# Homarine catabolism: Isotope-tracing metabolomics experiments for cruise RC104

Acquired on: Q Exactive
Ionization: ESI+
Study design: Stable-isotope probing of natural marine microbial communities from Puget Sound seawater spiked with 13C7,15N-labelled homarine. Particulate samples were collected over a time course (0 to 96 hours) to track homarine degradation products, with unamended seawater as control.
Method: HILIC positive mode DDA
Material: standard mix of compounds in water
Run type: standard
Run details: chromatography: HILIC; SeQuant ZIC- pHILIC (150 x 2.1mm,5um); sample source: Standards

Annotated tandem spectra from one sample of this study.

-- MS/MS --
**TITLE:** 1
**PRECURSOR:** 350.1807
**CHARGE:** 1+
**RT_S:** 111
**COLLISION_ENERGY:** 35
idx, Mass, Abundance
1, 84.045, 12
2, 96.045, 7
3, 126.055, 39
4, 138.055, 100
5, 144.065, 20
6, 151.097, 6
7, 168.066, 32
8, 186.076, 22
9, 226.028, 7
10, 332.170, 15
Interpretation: Likely formula C15H27NO8 ([M+H]+, ion C15H28NO8+). Likely class: Organooxygen compounds.
Peaks: m/z 84.045 C4H6NO+; m/z 96.045 C5H6NO+; m/z 126.055 C6H8NO2+; m/z 138.055 C7H8NO2+; m/z 144.065 C6H10NO3+; m/z 151.097 C6H15O4+ loss of C9H13NO4; m/z 168.066 C8H10NO3+ loss of C7H18O5; m/z 186.076 C8H12NO4+ loss of C7H16O4

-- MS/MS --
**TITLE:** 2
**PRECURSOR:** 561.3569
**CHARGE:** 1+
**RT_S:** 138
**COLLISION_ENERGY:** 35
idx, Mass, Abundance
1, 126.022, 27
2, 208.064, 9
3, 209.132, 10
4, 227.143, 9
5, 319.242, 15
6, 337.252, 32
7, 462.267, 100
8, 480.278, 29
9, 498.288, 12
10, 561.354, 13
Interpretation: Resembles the [M+NH4]+ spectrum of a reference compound (CC(CCC(=O)O)C1CCC2C3C(O)CC4CC(NCCS(=O)(=O)O)CCC4(C)C3CC(O)C12C, m/z 533.3255); the precursor differs by +C2H4. Likely C28H49NO7S, observed as [M+NH4]+. Treat the relationship as a lead only.
Peaks: m/z 126.022 C2H8NO3S+; m/z 227.143 C16H19O+; m/z 319.242 C16H35N2O2S+; m/z 337.252 C16H37N2O3S+; m/z 480.278 C26H42NO5S+ loss of C2H11NO2; m/z 498.288 C26H44NO6S+ loss of C2H9NO; m/z 561.354 C28H53N2O7S+ (precursor)

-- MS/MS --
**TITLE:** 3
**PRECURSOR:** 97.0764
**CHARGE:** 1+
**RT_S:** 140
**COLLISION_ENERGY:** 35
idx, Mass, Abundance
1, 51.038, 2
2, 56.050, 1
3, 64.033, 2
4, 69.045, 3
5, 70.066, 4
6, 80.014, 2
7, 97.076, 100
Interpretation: The ion is C5H9N2+.
Peaks: m/z 56.050 C3H6N+ loss of C2H3N; m/z 69.045 C3H5N2+ loss of C2H4; m/z 70.066 C4H8N+ loss of HCN; m/z 97.076 C5H9N2+ (precursor)

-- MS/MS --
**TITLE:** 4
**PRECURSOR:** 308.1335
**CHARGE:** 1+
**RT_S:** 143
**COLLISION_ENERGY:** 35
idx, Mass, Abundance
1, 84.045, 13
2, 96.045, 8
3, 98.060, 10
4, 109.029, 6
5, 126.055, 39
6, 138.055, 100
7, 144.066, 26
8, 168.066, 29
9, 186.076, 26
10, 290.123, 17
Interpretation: Likely formula C12H21NO8 ([M+H]+, ion C12H22NO8+). Likely class: Organooxygen compounds.
Ranked candidates for C12H21NO8 [M+H]+: COC1OC(CO)C(O)C(OC(C)C(=O)O)C1NC(C)=O, p=0.47; something else, p=0.53
Peaks: m/z 84.045 C4H6NO+; m/z 96.045 C5H6NO+; m/z 98.060 C5H8NO+; m/z 109.029 C6H5O2+ loss of C6H17NO6; m/z 126.055 C6H8NO2+ loss of C6H14O6; m/z 138.055 C7H8NO2+ loss of C5H14O6; m/z 144.066 C6H10NO3+ loss of C6H12O5; m/z 168.066 C8H10NO3+ loss of C4H12O5; m/z 186.076 C8H12NO4+ loss of C4H10O4; m/z 290.123 C12H20NO7+ loss of H2O

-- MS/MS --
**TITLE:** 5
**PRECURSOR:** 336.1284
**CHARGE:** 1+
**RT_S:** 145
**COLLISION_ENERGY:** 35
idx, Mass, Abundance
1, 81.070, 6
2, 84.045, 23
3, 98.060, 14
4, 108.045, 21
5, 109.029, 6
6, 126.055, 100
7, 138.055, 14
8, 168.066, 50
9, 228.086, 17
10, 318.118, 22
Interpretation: The ion is C13H22NO9+. Likely class: Organooxygen compounds.
Peaks: m/z 81.070 C6H9+; m/z 84.045 C4H6NO+; m/z 98.060 C5H8NO+; m/z 108.045 C6H6NO+; m/z 109.029 C6H5O2+; m/z 126.055 C6H8NO2+; m/z 138.055 C7H8NO2+ loss of C6H14O7; m/z 168.066 C8H10NO3+ loss of C5H12O6; m/z 228.086 C10H14NO5+ loss of C3H8O4; m/z 318.118 C13H20NO8+ loss of H2O

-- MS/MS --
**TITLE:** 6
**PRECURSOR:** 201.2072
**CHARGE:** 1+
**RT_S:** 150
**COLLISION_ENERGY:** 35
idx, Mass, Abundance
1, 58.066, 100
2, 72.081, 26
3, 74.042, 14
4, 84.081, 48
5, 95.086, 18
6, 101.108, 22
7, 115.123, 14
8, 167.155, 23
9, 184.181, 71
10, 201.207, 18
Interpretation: Likely formula C10H24N4 ([M+H]+, ion C10H25N4+). Likely class: Organonitrogen compounds.
Ranked candidates for C10H24N4 [M+H]+: Cyclam, C1CNCCNCCCNCCNC1, p=0.30; 3-[4-(3-aminopropyl)piperazin-1-yl]propan-1-amine, NCCCN1CCN(CCCN)CC1, p=0.12; something else, p=0.58
Peaks: m/z 58.066 C3H8N+ loss of C7H17N3; m/z 72.081 C4H10N+ loss of C6H15N3; m/z 84.081 C5H10N+ loss of C5H15N3; m/z 95.086 C7H11+ loss of C3H14N4; m/z 101.108 C5H13N2+ loss of C5H12N2; m/z 115.123 C6H15N2+ loss of C4H10N2; m/z 184.181 C10H22N3+ loss of NH3; m/z 201.207 C10H25N4+ (precursor)

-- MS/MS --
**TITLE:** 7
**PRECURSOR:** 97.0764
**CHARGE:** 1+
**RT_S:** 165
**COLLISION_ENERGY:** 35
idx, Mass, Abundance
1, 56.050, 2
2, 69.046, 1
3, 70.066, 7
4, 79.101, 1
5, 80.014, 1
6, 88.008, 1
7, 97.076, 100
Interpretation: The ion is C5H9N2+.
Peaks: m/z 56.050 C3H6N+ loss of C2H3N; m/z 69.046 C3H5N2+ loss of C2H4; m/z 70.066 C4H8N+ loss of HCN; m/z 97.076 C5H9N2+ (precursor)

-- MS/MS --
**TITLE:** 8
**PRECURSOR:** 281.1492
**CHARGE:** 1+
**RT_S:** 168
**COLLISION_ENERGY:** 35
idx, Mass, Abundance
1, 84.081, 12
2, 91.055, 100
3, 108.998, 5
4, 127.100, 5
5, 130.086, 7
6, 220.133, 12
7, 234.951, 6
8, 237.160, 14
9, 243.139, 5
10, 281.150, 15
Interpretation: Likely formula C14H20N2O4 ([M+H]+, ion C14H21N2O4+). Likely class: Benzene and substituted derivatives.
Ranked candidates for C14H20N2O4 [M+H]+: Z-Lys-OH, NCCCCC(NC(=O)OCc1ccccc1)C(=O)O, p=0.19; N6-(Benzyloxycarbonyl)-lysine(ZLys), NC(CCCCNC(=O)OCc1ccccc1)C(=O)O, p=0.10; something else, p=0.71
Peaks: m/z 84.081 C5H10N+ loss of C9H11NO4; m/z 91.055 C7H7+ loss of C7H14N2O4; m/z 130.086 C6H12NO2+ loss of C8H9NO2; m/z 220.133 C13H18NO2+ loss of CH3NO2; m/z 237.160 C13H21N2O2+ loss of CO2; m/z 281.150 C14H21N2O4+ (precursor)

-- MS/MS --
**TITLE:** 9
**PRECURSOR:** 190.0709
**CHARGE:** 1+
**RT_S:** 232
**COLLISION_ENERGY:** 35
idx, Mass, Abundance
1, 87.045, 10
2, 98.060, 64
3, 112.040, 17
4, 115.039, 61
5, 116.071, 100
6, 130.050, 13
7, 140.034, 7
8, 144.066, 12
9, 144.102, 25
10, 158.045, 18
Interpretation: Likely formula C7H11NO5 ([M+H]+, ion C7H12NO5+). Likely class: Carboxylic acids and derivatives.
Peaks: m/z 87.045 C4H7O2+ loss of C3H5NO3; m/z 98.060 C5H8NO+ loss of C2H4O4; m/z 112.040 C5H6NO2+ loss of C2H6O3; m/z 115.039 C5H7O3+ loss of C2H5NO2; m/z 116.071 C5H10NO2+ loss of C2H2O3; m/z 130.050 C5H8NO3+ loss of C2H4O2; m/z 140.034 C6H6NO3+ loss of CH6O2; m/z 144.066 C6H10NO3+ loss of CH2O2; m/z 158.045 C6H8NO4+ loss of CH4O

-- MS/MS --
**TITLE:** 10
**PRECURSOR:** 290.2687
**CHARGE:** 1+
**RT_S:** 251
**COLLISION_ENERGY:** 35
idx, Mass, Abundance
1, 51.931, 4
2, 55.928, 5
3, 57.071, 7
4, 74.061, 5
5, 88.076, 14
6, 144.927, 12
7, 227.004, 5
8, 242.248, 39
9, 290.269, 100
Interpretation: The ion is C16H36NO3+.
Ranked candidates for C16H36NO3 [M]+: dodecyl-hydroxy-bis(2-hydroxyethyl)azanium, CCCCCCCCCCCC[N+](O)(CCO)CCO, p=0.15; CCCCCCCCCCCC[N+](CO)(CO)CCO (in silico), p=0.04; something else, p=0.81
Peaks: m/z 57.071 C4H9+; m/z 74.061 C3H8NO+; m/z 88.076 C4H10NO+; m/z 242.248 C15H32NO+ loss of CH4O2; m/z 290.269 C16H36NO3+ (precursor)

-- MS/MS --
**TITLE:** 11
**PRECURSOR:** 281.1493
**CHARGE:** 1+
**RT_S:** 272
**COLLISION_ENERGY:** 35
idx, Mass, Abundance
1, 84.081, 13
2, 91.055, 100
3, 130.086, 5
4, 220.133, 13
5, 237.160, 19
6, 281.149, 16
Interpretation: Likely formula C14H20N2O4 ([M+H]+, ion C14H21N2O4+). Likely class: Benzene and substituted derivatives.
Ranked candidates for C14H20N2O4 [M+H]+: Z-Lys-OH, NCCCCC(NC(=O)OCc1ccccc1)C(=O)O, p=0.19; N6-(Benzyloxycarbonyl)-lysine(ZLys), NC(CCCCNC(=O)OCc1ccccc1)C(=O)O, p=0.10; something else, p=0.71
Peaks: m/z 84.081 C5H10N+ loss of C9H11NO4; m/z 91.055 C7H7+ loss of C7H14N2O4; m/z 130.086 C6H12NO2+ loss of C8H9NO2; m/z 220.133 C13H18NO2+ loss of CH3NO2; m/z 237.160 C13H21N2O2+ loss of CO2; m/z 281.149 C14H21N2O4+ (precursor)

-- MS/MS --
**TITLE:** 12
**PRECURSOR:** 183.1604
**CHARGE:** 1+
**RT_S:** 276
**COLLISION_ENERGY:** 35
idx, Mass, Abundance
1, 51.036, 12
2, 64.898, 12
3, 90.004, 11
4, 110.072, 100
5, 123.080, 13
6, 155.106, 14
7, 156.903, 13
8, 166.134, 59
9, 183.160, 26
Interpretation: The ion is C9H19N4+.
Peaks: m/z 110.072 C5H8N3+ loss of C4H11N; m/z 123.080 C6H9N3+•; m/z 166.134 C9H16N3+ loss of NH3; m/z 183.160 C9H19N4+ (precursor)

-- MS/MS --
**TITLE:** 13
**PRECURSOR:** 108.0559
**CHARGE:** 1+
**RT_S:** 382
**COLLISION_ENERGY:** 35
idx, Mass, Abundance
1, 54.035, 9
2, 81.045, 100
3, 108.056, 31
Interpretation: Likely formula C5H5N3 ([M+H]+, ion C5H6N3+).
Ranked candidates for C5H5N3 [M+H]+: 2-(1H-imidazol-5-yl)acetonitrile, N#CCc1cnc[nH]1, p=0.41; something else, p=0.59
Peaks: m/z 54.035 C3H4N+ loss of C2H2N2; m/z 81.045 C4H5N2+ loss of HCN; m/z 108.056 C5H6N3+ (precursor)

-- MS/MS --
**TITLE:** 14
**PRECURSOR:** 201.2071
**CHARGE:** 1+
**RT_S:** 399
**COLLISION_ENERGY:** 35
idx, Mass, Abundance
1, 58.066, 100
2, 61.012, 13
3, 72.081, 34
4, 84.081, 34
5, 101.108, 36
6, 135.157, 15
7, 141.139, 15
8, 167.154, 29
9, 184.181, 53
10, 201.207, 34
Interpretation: Likely formula C10H24N4 ([M+H]+, ion C10H25N4+). Likely class: Organonitrogen compounds.
Ranked candidates for C10H24N4 [M+H]+: Cyclam, C1CNCCNCCCNCCNC1, p=0.30; 3-[4-(3-aminopropyl)piperazin-1-yl]propan-1-amine, NCCCN1CCN(CCCN)CC1, p=0.12; something else, p=0.58
Peaks: m/z 58.066 C3H8N+ loss of C7H17N3; m/z 72.081 C4H10N+ loss of C6H15N3; m/z 84.081 C5H10N+ loss of C5H15N3; m/z 101.108 C5H13N2+ loss of C5H12N2; m/z 141.139 C8H17N2+ loss of C2H8N2; m/z 184.181 C10H22N3+ loss of NH3; m/z 201.207 C10H25N4+ (precursor)

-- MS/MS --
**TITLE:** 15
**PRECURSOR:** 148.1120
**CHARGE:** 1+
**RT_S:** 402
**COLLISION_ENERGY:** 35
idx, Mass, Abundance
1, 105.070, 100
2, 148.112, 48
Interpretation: The ion is C10H14N+. Likely class: Benzene and substituted derivatives.
Peaks: m/z 105.070 C8H9+ loss of C2H5N; m/z 148.112 C10H14N+ (precursor)

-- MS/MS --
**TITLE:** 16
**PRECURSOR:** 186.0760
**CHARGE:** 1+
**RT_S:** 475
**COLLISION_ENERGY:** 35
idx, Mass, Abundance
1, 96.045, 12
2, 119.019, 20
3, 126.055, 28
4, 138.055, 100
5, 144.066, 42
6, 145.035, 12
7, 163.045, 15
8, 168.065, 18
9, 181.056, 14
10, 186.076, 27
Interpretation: The ion is C8H12NO4+. Likely class: Organooxygen compounds.
Peaks: m/z 96.045 C5H6NO+ loss of C3H6O3; m/z 126.055 C6H8NO2+ loss of C2H4O2; m/z 138.055 C7H8NO2+ loss of CH4O2; m/z 144.066 C6H10NO3+ loss of C2H2O; m/z 168.065 C8H10NO3+ loss of H2O; m/z 186.076 C8H12NO4+ (precursor)

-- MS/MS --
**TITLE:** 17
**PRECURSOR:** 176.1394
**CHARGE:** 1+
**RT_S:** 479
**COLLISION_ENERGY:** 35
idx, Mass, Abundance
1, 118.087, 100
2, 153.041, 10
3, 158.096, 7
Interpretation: The ion is C7H18N3O2+.
Peaks: m/z 118.087 C5H12NO2+ loss of C2H6N2

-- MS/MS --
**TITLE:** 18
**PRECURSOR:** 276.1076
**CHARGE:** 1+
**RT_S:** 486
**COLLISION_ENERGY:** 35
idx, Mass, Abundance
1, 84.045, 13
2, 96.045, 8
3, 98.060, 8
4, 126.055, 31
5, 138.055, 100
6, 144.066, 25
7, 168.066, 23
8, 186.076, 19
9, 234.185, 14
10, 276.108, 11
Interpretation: The ion is C11H18NO7+. Likely class: Organooxygen compounds.
Peaks: m/z 84.045 C4H6NO+ loss of C7H12O6; m/z 96.045 C5H6NO+ loss of C6H12O6; m/z 98.060 C5H8NO+ loss of C6H10O6; m/z 126.055 C6H8NO2+ loss of C5H10O5; m/z 138.055 C7H8NO2+ loss of C4H10O5; m/z 144.066 C6H10NO3+ loss of C5H8O4; m/z 168.066 C8H10NO3+ loss of C3H8O4; m/z 186.076 C8H12NO4+ loss of C3H6O3; m/z 276.108 C11H18NO7+ (precursor)

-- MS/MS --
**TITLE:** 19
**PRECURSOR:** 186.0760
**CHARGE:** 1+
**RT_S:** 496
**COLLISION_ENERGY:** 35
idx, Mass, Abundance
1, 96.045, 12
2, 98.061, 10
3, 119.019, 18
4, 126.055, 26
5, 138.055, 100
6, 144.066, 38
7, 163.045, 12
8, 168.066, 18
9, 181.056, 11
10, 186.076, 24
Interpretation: The ion is C8H12NO4+. May be an in-source fragment.
Peaks: m/z 96.045 C5H6NO+ loss of C3H6O3; m/z 98.061 C5H8NO+ loss of C3H4O3; m/z 126.055 C6H8NO2+ loss of C2H4O2; m/z 138.055 C7H8NO2+ loss of CH4O2; m/z 144.066 C6H10NO3+ loss of C2H2O; m/z 168.066 C8H10NO3+ loss of H2O; m/z 186.076 C8H12NO4+ (precursor)

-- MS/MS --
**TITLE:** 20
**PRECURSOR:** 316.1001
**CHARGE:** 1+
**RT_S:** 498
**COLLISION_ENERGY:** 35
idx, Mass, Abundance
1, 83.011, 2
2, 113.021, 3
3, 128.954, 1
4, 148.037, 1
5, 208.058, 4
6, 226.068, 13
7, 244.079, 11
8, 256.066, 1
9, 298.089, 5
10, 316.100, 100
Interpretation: [M+Na]+ of N-Acetylmuramic Acid (C11H19NO8); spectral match. CC(O)=NC1C(O)OC(CO)C(O)C1OC(C)C(=O)O. (Organooxygen compounds).
Peaks: m/z 83.011 C2H4NaO2+; m/z 113.021 C3H6NaO3+; m/z 148.037 C6H7NNaO2+ loss of C5H12O6; m/z 208.058 C8H11NNaO4+ loss of C3H8O4; m/z 226.068 C8H13NNaO5+ loss of C3H6O3; m/z 244.079 C8H15NNaO6+ loss of C3H4O2; m/z 316.100 C11H19NNaO8+ (precursor)

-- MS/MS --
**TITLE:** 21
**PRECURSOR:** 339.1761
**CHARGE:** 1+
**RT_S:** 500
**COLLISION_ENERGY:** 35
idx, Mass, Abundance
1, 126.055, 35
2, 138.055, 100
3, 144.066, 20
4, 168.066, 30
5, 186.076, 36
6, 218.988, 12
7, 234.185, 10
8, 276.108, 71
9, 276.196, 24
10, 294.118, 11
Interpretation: Likely formula C13H23NO8 ([M+NH4]+, ion C13H27N2O8+).
Peaks: m/z 126.055 C6H8NO2+; m/z 138.055 C7H8NO2+; m/z 144.066 C6H10NO3+ loss of C7H17NO5; m/z 168.066 C8H10NO3+ loss of C5H17NO5; m/z 186.076 C8H12NO4+ loss of C5H15NO4; m/z 276.108 C11H18NO7+ loss of C2H9NO; m/z 294.118 C11H20NO8+ loss of C2H7N

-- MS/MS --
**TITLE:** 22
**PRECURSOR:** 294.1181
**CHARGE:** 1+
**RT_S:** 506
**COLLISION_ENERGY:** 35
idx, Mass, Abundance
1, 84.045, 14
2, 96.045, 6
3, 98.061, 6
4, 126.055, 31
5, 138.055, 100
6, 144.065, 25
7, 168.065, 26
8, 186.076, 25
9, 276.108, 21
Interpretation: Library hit: N-Acetylmuramic Acid; C11H19NO8; [M+H]+; CC(O)=NC1C(O)OC(CO)C(O)C1OC(C)C(=O)O. Class: Organic oxygen compounds / Organooxygen compounds.
Peaks: m/z 84.045 C4H6NO+; m/z 96.045 C5H6NO+ loss of C6H14O7; m/z 98.061 C5H8NO+ loss of C6H12O7; m/z 126.055 C6H8NO2+ loss of C5H12O6; m/z 138.055 C7H8NO2+ loss of C4H12O6; m/z 144.065 C6H10NO3+ loss of C5H10O5; m/z 168.065 C8H10NO3+ loss of C3H10O5; m/z 186.076 C8H12NO4+ loss of C3H8O4; m/z 276.108 C11H18NO7+ loss of H2O

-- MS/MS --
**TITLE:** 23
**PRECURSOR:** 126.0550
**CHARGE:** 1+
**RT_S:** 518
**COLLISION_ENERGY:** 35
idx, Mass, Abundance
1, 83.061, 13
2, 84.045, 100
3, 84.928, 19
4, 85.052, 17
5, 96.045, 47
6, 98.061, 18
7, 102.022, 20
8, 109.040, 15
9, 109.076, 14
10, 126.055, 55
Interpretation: The ion is C6H8NO2+. May be an in-source fragment.
Peaks: m/z 84.045 C4H6NO+ loss of C2H2O; m/z 96.045 C5H6NO+ loss of CH2O; m/z 98.061 C5H8NO+ loss of CO; m/z 126.055 C6H8NO2+ (precursor)

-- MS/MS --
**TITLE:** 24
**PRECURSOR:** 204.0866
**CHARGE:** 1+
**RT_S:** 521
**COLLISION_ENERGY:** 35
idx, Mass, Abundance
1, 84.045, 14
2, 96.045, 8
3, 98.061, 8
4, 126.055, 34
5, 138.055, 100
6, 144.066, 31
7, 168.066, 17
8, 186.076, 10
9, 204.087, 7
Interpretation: The ion is C8H14NO5+. Likely class: Organooxygen compounds.
Peaks: m/z 84.045 C4H6NO+ loss of C4H8O4; m/z 96.045 C5H6NO+ loss of C3H8O4; m/z 98.061 C5H8NO+ loss of C3H6O4; m/z 126.055 C6H8NO2+ loss of C2H6O3; m/z 138.055 C7H8NO2+ loss of CH6O3; m/z 144.066 C6H10NO3+ loss of C2H4O2; m/z 168.066 C8H10NO3+ loss of 2 H2O; m/z 186.076 C8H12NO4+ loss of H2O; m/z 204.087 C8H14NO5+ (precursor)

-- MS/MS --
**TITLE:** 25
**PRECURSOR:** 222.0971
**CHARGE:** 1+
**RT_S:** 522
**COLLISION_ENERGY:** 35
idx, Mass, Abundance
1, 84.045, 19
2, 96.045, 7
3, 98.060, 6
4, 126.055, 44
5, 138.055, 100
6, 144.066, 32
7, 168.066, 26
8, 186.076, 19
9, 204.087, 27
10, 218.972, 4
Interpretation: N-acetylglucosamine, C8H15NO6, [M+H]+, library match (level 2). SMILES CC(O)=NC1C(O)OC(CO)C(O)C1O Could also be N-Acetyl-D-Mannosamine (CC(=O)NC(C=O)C(O)C(O)C(O)CO). Belongs to Organooxygen compounds.
Peaks: m/z 84.045 C4H6NO+ loss of C4H10O5; m/z 96.045 C5H6NO+ loss of C3H10O5; m/z 98.060 C5H8NO+ loss of C3H8O5; m/z 126.055 C6H8NO2+ loss of C2H8O4; m/z 138.055 C7H8NO2+ loss of CH8O4; m/z 144.066 C6H10NO3+ loss of C2H6O3; m/z 168.066 C8H10NO3+ loss of 3 H2O; m/z 186.076 C8H12NO4+ loss of 2 H2O; m/z 204.087 C8H14NO5+ loss of H2O

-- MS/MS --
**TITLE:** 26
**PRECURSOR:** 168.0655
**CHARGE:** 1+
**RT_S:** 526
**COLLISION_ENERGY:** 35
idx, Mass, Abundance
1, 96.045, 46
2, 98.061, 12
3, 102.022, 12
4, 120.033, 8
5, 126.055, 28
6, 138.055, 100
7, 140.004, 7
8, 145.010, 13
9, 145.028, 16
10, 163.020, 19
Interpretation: The ion is C8H10NO3+. Another ion of the same compound would help confirm this.
Peaks: m/z 96.045 C5H6NO+ loss of C3H4O2; m/z 98.061 C5H8NO+ loss of C3H2O2; m/z 126.055 C6H8NO2+ loss of C2H2O; m/z 138.055 C7H8NO2+ loss of CH2O

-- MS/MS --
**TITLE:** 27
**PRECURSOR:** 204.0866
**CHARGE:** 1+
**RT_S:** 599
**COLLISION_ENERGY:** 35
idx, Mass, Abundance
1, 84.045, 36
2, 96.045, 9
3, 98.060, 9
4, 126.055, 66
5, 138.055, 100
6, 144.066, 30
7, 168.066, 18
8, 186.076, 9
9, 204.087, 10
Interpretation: The ion is C8H14NO5+. Likely class: Organooxygen compounds.
Peaks: m/z 84.045 C4H6NO+ loss of C4H8O4; m/z 96.045 C5H6NO+ loss of C3H8O4; m/z 98.060 C5H8NO+ loss of C3H6O4; m/z 126.055 C6H8NO2+ loss of C2H6O3; m/z 138.055 C7H8NO2+ loss of CH6O3; m/z 144.066 C6H10NO3+ loss of C2H4O2; m/z 168.066 C8H10NO3+ loss of 2 H2O; m/z 186.076 C8H12NO4+ loss of H2O; m/z 204.087 C8H14NO5+ (precursor)

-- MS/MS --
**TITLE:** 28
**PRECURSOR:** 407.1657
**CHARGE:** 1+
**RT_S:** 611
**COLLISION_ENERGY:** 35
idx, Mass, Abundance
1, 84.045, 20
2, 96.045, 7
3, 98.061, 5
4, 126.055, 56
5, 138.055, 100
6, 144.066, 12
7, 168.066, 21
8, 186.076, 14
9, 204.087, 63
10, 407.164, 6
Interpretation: The ion is C16H27N2O10+. Likely class: Organooxygen compounds.
Peaks: m/z 84.045 C4H6NO+; m/z 96.045 C5H6NO+; m/z 98.061 C5H8NO+; m/z 126.055 C6H8NO2+; m/z 138.055 C7H8NO2+; m/z 144.066 C6H10NO3+; m/z 168.066 C8H10NO3+; m/z 186.076 C8H12NO4+; m/z 204.087 C8H14NO5+; m/z 407.164 C16H27N2O10+ (precursor)

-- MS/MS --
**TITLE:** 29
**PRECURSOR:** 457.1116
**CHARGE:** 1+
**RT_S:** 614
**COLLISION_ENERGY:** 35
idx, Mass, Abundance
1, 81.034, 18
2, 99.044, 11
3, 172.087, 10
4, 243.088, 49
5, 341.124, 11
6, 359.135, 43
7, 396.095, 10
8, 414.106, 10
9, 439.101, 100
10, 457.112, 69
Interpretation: Neutral formula C17H21N4O9P ([M+H]+); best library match flavin mononucleotide, SMILES Cc1cc2nc3c(=O)[nH]c(=O)nc-3n(CC(O)C(O)C(O)COP(=O)(O)O)c2cc1C.
Peaks: m/z 81.034 C5H5O+; m/z 99.044 C5H7O2+; m/z 172.087 C10H10N3+; m/z 359.135 C17H19N4O5+ loss of H3PO4; m/z 396.095 C16H19N3O7P+ loss of CH3NO2; m/z 439.101 C17H20N4O8P+ loss of H2O; m/z 457.112 C17H22N4O9P+ (precursor)

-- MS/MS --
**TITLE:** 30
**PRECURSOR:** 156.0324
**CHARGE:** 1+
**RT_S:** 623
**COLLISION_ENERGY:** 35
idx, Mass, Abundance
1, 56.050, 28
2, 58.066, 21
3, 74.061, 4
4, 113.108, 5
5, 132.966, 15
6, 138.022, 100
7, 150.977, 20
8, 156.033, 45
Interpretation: Likely formula C3H9NO4S ([M+H]+, ion C3H10NO4S+). Likely class: Organic sulfonic acids and derivatives.
Ranked candidates for C3H9NO4S [M+H]+: Cysteinolic acid, NC(CO)CS(=O)(=O)O, p=0.08; 3-amino-2-hydroxypropane-1-sulfonic acid, NCC(O)CS(=O)(=O)O, p=0.08; something else, p=0.84
Peaks: m/z 56.050 C3H6N+ loss of H4O4S; m/z 58.066 C3H8N+ loss of H2O4S; m/z 74.061 C3H8NO+ loss of H2O3S; m/z 138.022 C3H8NO3S+ loss of H2O; m/z 156.033 C3H10NO4S+ (precursor)

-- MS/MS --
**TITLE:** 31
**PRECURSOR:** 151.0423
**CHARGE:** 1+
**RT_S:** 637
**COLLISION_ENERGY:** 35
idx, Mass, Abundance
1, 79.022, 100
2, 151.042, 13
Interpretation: The ion is C5H11O3S+.
Ranked candidates for C5H11O3S [M]+: C[S+](C)(=O)CCC(=O)O, p=0.23; C[S+](C)OCCC(=O)O (in silico), p=0.05; something else, p=0.72
Peaks: m/z 79.022 C2H7OS+ loss of C3H4O2; m/z 151.042 C5H11O3S+ (precursor)

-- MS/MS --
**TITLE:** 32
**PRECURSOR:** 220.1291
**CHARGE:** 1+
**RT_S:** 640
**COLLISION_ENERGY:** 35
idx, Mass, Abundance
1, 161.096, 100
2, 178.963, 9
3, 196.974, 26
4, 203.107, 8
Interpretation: No confident match or formula.

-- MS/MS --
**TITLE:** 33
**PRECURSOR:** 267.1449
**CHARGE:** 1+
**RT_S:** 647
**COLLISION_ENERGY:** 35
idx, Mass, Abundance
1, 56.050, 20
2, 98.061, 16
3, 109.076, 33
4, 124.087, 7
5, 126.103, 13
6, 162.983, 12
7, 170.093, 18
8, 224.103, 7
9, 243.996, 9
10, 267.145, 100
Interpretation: Likely formula C12H18N4O3 ([M+H]+, ion C12H19N4O3+). Likely class: Carboxylic acids and derivatives.
Ranked candidates for C12H18N4O3 [M+H]+: Cn1cncc1CC(NC(=O)CCN1CC1)C(=O)O (in silico), p=0.21; something else, p=0.79
Peaks: m/z 56.050 C3H6N+; m/z 98.061 C5H8NO+ loss of C7H11N3O2; m/z 109.076 C6H9N2+ loss of C6H10N2O3; m/z 124.087 C6H10N3+ loss of C6H9NO3; m/z 126.103 C6H12N3+ loss of C6H7NO3; m/z 170.093 C7H12N3O2+ loss of C5H7NO; m/z 224.103 C10H14N3O3+ loss of C2H5N; m/z 267.145 C12H19N4O3+ (precursor)

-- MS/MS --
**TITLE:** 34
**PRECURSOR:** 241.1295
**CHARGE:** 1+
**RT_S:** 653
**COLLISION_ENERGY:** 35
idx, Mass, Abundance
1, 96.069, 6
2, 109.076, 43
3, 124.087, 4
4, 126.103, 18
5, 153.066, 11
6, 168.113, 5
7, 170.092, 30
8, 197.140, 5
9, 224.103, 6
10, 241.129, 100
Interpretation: Putatively Anserine (C10H16N4O3, [M+H]+): O=C(CCN)NC(Cc1cncn1C)C(=O)O.
Peaks: m/z 109.076 C6H9N2+ loss of C4H8N2O3; m/z 124.087 C6H10N3+ loss of C4H7NO3; m/z 126.103 C6H12N3+ loss of C4H5NO3; m/z 153.066 C7H9N2O2+ loss of C3H8N2O; m/z 168.113 C8H14N3O+ loss of C2H3NO2; m/z 170.092 C7H12N3O2+ loss of C3H5NO; m/z 197.140 C9H17N4O+ loss of CO2; m/z 224.103 C10H14N3O3+ loss of NH3; m/z 241.129 C10H17N4O3+ (precursor)

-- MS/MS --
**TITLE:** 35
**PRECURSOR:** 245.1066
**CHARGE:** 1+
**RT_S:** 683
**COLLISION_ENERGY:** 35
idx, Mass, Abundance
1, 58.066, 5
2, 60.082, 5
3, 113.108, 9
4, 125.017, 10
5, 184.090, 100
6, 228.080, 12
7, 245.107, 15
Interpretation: The ion is C9H17N4O2S+.
Peaks: m/z 58.066 C3H8N+ loss of C6H9N3O2S; m/z 60.082 C3H10N+ loss of C6H7N3O2S; m/z 113.108 C6H13N2+ loss of C3H4N2O2S; m/z 125.017 C5H5N2S+ loss of C4H12N2O2; m/z 184.090 C8H14N3S+ loss of CH3NO2; m/z 228.080 C9H14N3O2S+ loss of NH3; m/z 245.107 C9H17N4O2S+ (precursor)

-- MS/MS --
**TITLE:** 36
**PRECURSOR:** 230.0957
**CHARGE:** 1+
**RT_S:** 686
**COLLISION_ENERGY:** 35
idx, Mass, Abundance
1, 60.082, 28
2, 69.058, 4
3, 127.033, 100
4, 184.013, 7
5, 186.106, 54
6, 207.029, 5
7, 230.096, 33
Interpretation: [M+H]+, C9H15N3O2S, O=C([O-])C(Cc1c[nH]c(=S)[nH]1)[N+](C)(C)C, Ergothioneine [level 2]. (Carboxylic acids and derivatives).
Peaks: m/z 60.082 C3H10N+ protonated trimethylamine; m/z 127.033 C5H7N2S+ loss of C4H9NO2; m/z 186.106 C8H16N3S+ loss of CO2; m/z 230.096 C9H16N3O2S+ (precursor)

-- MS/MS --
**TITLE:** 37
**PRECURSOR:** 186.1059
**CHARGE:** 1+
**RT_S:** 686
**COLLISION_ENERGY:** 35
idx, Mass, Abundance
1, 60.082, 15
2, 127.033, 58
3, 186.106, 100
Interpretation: The ion is C8H16N3S+. May be an in-source fragment.
Peaks: m/z 60.082 C3H10N+ loss of C5H6N2S; m/z 127.033 C5H7N2S+ loss of C3H9N; m/z 186.106 C8H16N3S+ (precursor)

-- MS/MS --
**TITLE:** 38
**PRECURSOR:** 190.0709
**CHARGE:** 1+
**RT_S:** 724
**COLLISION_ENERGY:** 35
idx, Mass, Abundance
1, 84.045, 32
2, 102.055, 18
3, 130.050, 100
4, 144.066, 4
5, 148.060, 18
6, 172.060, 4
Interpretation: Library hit: N-acetyl-dl-glutamic acid; C7H11NO5; [M+H]+; CC(O)=NC(CCC(=O)O)C(=O)O. (Carboxylic acids and derivatives).
Peaks: m/z 84.045 C4H6NO+ loss of C3H6O4; m/z 102.055 C4H8NO2+ loss of C3H4O3; m/z 130.050 C5H8NO3+ loss of C2H4O2; m/z 144.066 C6H10NO3+ loss of CH2O2; m/z 148.060 C5H10NO4+ loss of C2H2O; m/z 172.060 C7H10NO4+ loss of H2O
